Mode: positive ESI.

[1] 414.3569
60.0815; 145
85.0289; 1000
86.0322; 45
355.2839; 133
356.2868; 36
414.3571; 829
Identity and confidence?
acylcarnitine; CAR 17:0; C24H47NO4; [M+H]+. Elutes at 910 s.
Peak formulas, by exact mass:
- 414.3571: C24H48NO4+ (precursor)
- 355.2839: C21H39O4+ loss of C3H9N
- 85.0289: C4H5O2+
- 60.0815: C3H10N+

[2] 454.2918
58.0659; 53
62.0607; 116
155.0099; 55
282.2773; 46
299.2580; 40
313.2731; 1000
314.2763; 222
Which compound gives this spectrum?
Level 3: LPE 16:0 | C21H44NO7P | [M+H]+. Elutes at 914 s.
Peak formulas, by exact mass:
- 299.2580: C18H35O3+
- 155.0099: C3H8O5P+
- 62.0607: C2H8NO+
- 58.0659: C3H8N+

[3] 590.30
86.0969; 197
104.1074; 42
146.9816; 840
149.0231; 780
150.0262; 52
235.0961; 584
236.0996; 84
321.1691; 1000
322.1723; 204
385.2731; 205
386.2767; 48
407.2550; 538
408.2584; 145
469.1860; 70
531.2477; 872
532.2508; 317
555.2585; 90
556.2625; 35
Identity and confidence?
Not annotated. Elutes at 916 s.

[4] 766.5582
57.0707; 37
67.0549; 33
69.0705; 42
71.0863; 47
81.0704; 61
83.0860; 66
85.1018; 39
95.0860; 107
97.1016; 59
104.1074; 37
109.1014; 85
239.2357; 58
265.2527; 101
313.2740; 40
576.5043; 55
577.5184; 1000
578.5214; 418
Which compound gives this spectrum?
[M+NH4]+ of PG 34:1, C40H77O10P (rule-based lipid annotation). Only the total of carbons and double bonds is known. Elutes at 921 s.
Peak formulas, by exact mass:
- 577.5184: C37H69O4+
- 265.2527: C18H33O+
- 109.1014: C8H13+
- 97.1016: C7H13+
- 95.0860: C7H11+
- 83.0860: C6H11+
- 81.0704: C6H9+
- 71.0863: C5H11+
- 69.0705: C5H9+

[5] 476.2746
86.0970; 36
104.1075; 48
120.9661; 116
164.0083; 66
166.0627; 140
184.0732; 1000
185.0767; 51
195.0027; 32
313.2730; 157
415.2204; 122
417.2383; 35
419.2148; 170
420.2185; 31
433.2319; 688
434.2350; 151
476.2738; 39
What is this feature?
[M+H]+ of LPC 15:3, C23H42NO7P (rule-based lipid annotation). The chain is known only by its carbons and double bonds. Elutes at 921 s.
Peak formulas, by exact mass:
- 476.2738: C23H43NO7P+ (precursor)
- 184.0732: C5H15NO4P+
- 166.0627: C5H13NO3P+
- 104.1075: C5H14NO+

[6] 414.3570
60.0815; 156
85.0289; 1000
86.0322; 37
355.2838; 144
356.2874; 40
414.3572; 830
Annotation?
acylcarnitine; CAR 17:0; C24H47NO4; [M+H]+. Elutes at 922 s.
Peak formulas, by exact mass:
- 414.3572: C24H48NO4+ (precursor)
- 85.0289: C4H5O2+
- 60.0815: C3H10N+

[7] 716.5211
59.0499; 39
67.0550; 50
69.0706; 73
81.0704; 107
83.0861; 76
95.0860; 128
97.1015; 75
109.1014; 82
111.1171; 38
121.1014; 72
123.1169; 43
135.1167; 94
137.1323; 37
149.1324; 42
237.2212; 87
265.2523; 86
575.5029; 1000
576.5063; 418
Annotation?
[M+H]+ of PE 34:2, C39H74NO8P (rule-based lipid annotation). Only the total of carbons and double bonds is known. Elutes at 923 s.
Peak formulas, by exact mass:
- 575.5029: C37H67O4+
- 265.2523: C18H33O+
- 237.2212: C16H29O+
- 149.1324: C11H17+
- 135.1167: C10H15+
- 123.1169: C9H15+
- 121.1014: C9H13+
- 109.1014: C8H13+
- 97.1015: C7H13+
- 95.0860: C7H11+
- 83.0861: C6H11+
- 81.0704: C6H9+
- 69.0706: C5H9+
- 67.0550: C5H7+

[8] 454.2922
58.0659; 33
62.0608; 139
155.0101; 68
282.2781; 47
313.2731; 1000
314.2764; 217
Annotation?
lysophosphatidylethanolamine; LPE 16:0; C21H44NO7P; [M+H]+. Elutes at 925 s.
Peak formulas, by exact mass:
- 155.0101: C3H8O5P+
- 62.0608: C2H8NO+

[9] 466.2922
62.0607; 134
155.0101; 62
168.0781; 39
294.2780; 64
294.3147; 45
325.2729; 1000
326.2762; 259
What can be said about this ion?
[M+H]+ of LPE 17:1, C22H44NO7P (rule-based lipid annotation). Elutes at 928 s.
Peak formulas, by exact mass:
- 155.0101: C3H8O5P+
- 62.0607: C2H8NO+

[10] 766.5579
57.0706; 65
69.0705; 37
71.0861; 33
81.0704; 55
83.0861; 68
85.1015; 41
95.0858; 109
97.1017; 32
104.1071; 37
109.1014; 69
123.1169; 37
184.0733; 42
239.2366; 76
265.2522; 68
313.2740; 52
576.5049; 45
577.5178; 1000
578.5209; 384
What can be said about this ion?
Level 3: PG 34:1 | C40H77O10P | [M+NH4]+. Only the total of carbons and double bonds is known. Elutes at 934 s.
Peak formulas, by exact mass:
- 313.2740: C19H37O3+
- 109.1014: C8H13+
- 95.0858: C7H11+
- 85.1015: C6H13+
- 83.0861: C6H11+
- 81.0704: C6H9+
- 57.0706: C4H9+

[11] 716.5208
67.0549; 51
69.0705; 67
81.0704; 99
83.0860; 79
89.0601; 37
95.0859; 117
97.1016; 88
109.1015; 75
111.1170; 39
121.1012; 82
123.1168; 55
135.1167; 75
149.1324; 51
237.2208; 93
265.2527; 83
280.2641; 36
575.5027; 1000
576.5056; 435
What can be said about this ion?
PE 34:2, C39H74NO8P, [M+H]+; phosphatidylethanolamine by its class-specific fragments. Sum composition; the individual chains are not resolved. Elutes at 934 s.
Peak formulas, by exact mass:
- 575.5027: C37H67O4+
- 265.2527: C18H33O+
- 149.1324: C11H17+
- 135.1167: C10H15+
- 123.1168: C9H15+
- 121.1012: C9H13+
- 109.1015: C8H13+
- 97.1016: C7H13+
- 95.0859: C7H11+
- 83.0860: C6H11+
- 81.0704: C6H9+
- 69.0705: C5H9+
- 67.0549: C5H7+

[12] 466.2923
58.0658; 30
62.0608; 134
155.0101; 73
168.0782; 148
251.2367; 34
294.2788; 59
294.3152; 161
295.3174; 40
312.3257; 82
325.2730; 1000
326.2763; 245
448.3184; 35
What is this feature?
lysophosphatidylethanolamine; LPE 17:1; C22H44NO7P; [M+H]+. Double-bond position and branching are not determined. Elutes at 940 s.
Peak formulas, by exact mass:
- 312.3257: C20H42NO+
- 294.3152: C20H40N+
- 294.2788: C19H36NO+
- 168.0782: C5H15NO3P+
- 155.0101: C3H8O5P+
- 62.0608: C2H8NO+

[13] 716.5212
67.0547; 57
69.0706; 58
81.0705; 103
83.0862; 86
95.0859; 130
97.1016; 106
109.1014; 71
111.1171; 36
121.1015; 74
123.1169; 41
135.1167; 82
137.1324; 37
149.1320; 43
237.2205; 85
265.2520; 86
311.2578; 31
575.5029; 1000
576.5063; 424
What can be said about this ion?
phosphatidylethanolamine; PE 34:2; C39H74NO8P; [M+H]+. Elutes at 947 s.
Peak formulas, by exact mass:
- 575.5029: C37H67O4+
- 149.1320: C11H17+
- 135.1167: C10H15+
- 123.1169: C9H15+
- 121.1015: C9H13+
- 109.1014: C8H13+
- 97.1016: C7H13+
- 95.0859: C7H11+
- 83.0862: C6H11+
- 81.0705: C6H9+
- 69.0706: C5H9+
- 67.0547: C5H7+

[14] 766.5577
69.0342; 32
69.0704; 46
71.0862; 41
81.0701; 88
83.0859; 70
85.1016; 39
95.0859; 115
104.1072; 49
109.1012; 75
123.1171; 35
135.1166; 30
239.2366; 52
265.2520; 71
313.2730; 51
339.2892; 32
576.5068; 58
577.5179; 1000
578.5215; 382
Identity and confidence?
[M+NH4]+ of PG 34:1, C40H77O10P (rule-based lipid annotation). Elutes at 956 s.
Peak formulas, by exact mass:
- 109.1012: C8H13+
- 95.0859: C7H11+
- 83.0859: C6H11+
- 81.0701: C6H9+
- 71.0862: C5H11+
- 69.0704: C5H9+

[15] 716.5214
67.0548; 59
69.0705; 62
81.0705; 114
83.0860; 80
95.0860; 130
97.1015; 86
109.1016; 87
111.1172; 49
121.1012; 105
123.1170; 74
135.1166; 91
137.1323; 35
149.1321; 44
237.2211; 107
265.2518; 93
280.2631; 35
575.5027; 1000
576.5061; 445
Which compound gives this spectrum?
phosphatidylethanolamine; PE 34:2; C39H74NO8P; [M+H]+. Elutes at 958 s.
Peak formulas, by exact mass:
- 575.5027: C37H67O4+
- 237.2211: C16H29O+
- 149.1321: C11H17+
- 135.1166: C10H15+
- 123.1170: C9H15+
- 121.1012: C9H13+
- 111.1172: C8H15+
- 109.1016: C8H13+
- 97.1015: C7H13+
- 95.0860: C7H11+
- 83.0860: C6H11+
- 81.0705: C6H9+
- 69.0705: C5H9+
- 67.0548: C5H7+

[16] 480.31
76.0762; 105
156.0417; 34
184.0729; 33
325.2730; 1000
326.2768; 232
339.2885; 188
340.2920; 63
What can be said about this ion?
Unknown. Elutes at 962 s.

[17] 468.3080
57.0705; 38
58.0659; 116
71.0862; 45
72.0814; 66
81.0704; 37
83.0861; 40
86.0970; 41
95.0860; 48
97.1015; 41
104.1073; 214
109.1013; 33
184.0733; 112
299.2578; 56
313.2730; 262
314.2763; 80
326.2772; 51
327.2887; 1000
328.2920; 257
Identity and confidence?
Level 4: C22H47NO7P+. Elutes at 964 s.
Peak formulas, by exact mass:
- 299.2578: C18H35O3+
- 184.0733: C5H15NO4P+
- 104.1073: C5H14NO+
- 97.1015: C7H13+
- 95.0860: C7H11+
- 86.0970: C5H12N+
- 83.0861: C6H11+
- 72.0814: C4H10N+
- 71.0862: C5H11+
- 58.0659: C3H8N+

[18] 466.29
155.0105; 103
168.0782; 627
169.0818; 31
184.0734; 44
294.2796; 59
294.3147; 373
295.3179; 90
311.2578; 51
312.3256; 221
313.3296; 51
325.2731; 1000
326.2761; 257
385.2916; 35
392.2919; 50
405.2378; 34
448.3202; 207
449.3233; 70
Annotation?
Lipid: LPE 17:1 (C22H44NO7P, [M+H]+). Double-bond position and branching are not determined. Elutes at 968 s.
Peak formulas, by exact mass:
- 392.2919: C20H43NO4P+ loss of C2H2O3
- 311.2578: C19H35O3+
- 294.2796: C19H36NO+
- 168.0782: C5H15NO3P+
- 155.0105: C3H8O5P+

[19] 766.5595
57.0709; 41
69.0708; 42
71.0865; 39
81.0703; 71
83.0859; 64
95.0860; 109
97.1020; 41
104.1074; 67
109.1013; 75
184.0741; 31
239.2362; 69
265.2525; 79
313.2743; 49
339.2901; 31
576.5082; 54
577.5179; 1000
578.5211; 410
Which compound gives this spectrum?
Fragments are those of a phosphatidylglycerol (or its isomer BMP). Mass fits PG 34:1, C40H77O10P, as [M+NH4]+. Only the total of carbons and double bonds is known. Elutes at 968 s.
Peak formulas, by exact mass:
- 313.2743: C19H37O3+
- 265.2525: C18H33O+
- 109.1013: C8H13+
- 97.1020: C7H13+
- 95.0860: C7H11+
- 83.0859: C6H11+
- 81.0703: C6H9+
- 69.0708: C5H9+
- 57.0709: C4H9+

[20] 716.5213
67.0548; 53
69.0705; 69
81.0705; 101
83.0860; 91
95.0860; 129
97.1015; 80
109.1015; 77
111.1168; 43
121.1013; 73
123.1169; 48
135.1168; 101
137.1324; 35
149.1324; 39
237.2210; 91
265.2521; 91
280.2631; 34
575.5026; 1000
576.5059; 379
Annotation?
Lipid: PE 34:2 (C39H74NO8P, [M+H]+). Elutes at 970 s.
Peak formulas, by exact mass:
- 237.2210: C16H29O+
- 135.1168: C10H15+
- 123.1169: C9H15+
- 121.1013: C9H13+
- 111.1168: C8H15+
- 109.1015: C8H13+
- 97.1015: C7H13+
- 95.0860: C7H11+
- 83.0860: C6H11+
- 81.0705: C6H9+
- 69.0705: C5H9+
- 67.0548: C5H7+

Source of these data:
Species: Theonella swinhoei
Acquired on: Q Exactive
Preparation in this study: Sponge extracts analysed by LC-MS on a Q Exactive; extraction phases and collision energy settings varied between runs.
Run details: material: sponge tissue
Study: Theonella swinhoei (white chemotype)
